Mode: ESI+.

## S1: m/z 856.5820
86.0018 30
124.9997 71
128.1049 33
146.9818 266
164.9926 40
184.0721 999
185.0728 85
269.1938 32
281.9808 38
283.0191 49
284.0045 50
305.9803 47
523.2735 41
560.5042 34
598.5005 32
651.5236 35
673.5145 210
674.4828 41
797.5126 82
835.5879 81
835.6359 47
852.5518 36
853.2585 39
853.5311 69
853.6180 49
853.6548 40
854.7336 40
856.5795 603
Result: Lipid PC 42:9 (C50H82NO8P, [M+H]+); chains and positions are not fixed. Estimated probability 0.91. Observed at 12.6 min.
Fragment ions: 856.5795 = C50H83NO8P+ precursor | 797.5126 = C47H74O8P+ (loss of C3H9N) | 184.0721 = C5H15NO4P+ | 124.9997 = C2H6O4P+

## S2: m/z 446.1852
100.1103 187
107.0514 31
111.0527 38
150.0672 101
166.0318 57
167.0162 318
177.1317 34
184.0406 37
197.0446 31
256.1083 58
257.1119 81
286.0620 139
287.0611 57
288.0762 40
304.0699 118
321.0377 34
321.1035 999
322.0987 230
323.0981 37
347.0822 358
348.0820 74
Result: Ion C21H28N5O4S+, likely [M+H]+ of C21H27N5O4S; structure open. Estimated probability 0.94. Observed at 4.9 min.
Fragment ions: 322.0987 = C18H16N3OS+ | 321.1035 = C19H17N2OS+ | 288.0762 = C9H14N5O4S+ | 286.0620 = C14H12N3O2S+ | 167.0162 = C8H7O2S+ | 166.0318 = C8H8NOS+ | 150.0672 = C9H10O2+•

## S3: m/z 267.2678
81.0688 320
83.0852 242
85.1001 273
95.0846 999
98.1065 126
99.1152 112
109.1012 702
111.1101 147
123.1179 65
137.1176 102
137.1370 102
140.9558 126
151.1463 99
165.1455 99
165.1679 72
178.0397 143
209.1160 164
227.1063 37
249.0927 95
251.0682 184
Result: Composition C18H35O+; not identified further. Estimated probability 0.99. Observed at 11.1 min.
Fragment ions: 109.1012 = C8H13+ | 95.0846 = C7H11+ | 85.1001 = C6H13+ | 83.0852 = C6H11+ | 81.0688 = C6H9+

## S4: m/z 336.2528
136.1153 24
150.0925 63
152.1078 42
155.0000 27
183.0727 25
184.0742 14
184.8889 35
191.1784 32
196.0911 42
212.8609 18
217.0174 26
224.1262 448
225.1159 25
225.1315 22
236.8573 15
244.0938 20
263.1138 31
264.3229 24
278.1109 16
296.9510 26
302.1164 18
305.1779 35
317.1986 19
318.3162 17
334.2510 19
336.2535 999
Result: Composition C20H34NO3+; not identified further. Estimated probability 1.00. Observed at 9.4 min.
Fragment ions: 336.2535 = C20H34NO3+ precursor | 224.1262 = C12H18NO3+ | 191.1784 = C14H23+

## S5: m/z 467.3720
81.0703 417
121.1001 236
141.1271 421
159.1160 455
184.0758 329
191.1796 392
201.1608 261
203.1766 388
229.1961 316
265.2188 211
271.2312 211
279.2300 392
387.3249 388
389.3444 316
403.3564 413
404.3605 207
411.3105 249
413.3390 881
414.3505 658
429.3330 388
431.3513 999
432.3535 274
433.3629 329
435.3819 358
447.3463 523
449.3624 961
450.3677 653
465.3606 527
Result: Ion C28H51O5+; neutral C28H50O5, RDBE 4; structure open. Observed at 9.5 min.
Fragment ions: 450.3677 = C28H50O4+• | 449.3624 = C28H49O4+ (loss of H2O) | 431.3513 = C28H47O3+ (loss of 2 H2O) | 413.3390 = C28H45O2+ (loss of 3 H2O) | 411.3105 = C24H43O5+ (loss of C4H8) | 403.3564 = C27H47O2+ (loss of CH2O2 + H2O) | 387.3249 = C26H43O2+ (loss of C2H8O3) | 279.2300 = C18H31O2+ | 191.1796 = C14H23+ | 159.1160 = C12H15+ | 141.1271 = C9H17O+ | 121.1001 = C9H13+ | 81.0703 = C6H9+

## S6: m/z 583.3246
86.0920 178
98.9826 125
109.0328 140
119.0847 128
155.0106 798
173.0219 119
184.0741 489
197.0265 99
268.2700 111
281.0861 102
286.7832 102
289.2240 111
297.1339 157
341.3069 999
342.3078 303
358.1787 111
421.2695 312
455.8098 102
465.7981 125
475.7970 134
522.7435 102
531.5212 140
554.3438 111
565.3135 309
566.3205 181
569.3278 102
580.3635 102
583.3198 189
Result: Level 4: C28H39FN10O3 | [M+H]+. Observed at 8.2 min.
Fragment ions: 583.3198 = C28H40FN10O3+ precursor | 566.3205 = C28H39FN10O2+• | 565.3135 = C28H38FN10O2+ (loss of H2O) | 119.0847 = C9H11+ | 109.0328 = C6H4FN+•

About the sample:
Sample origin: Homo sapiens
Acquired on: maXis 4G
Preparation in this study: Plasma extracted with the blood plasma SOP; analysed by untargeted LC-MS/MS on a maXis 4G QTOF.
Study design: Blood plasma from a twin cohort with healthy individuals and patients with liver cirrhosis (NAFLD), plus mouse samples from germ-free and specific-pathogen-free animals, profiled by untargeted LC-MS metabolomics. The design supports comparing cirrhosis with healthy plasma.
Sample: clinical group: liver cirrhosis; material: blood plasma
Dataset: Nobel twin study blood plasma
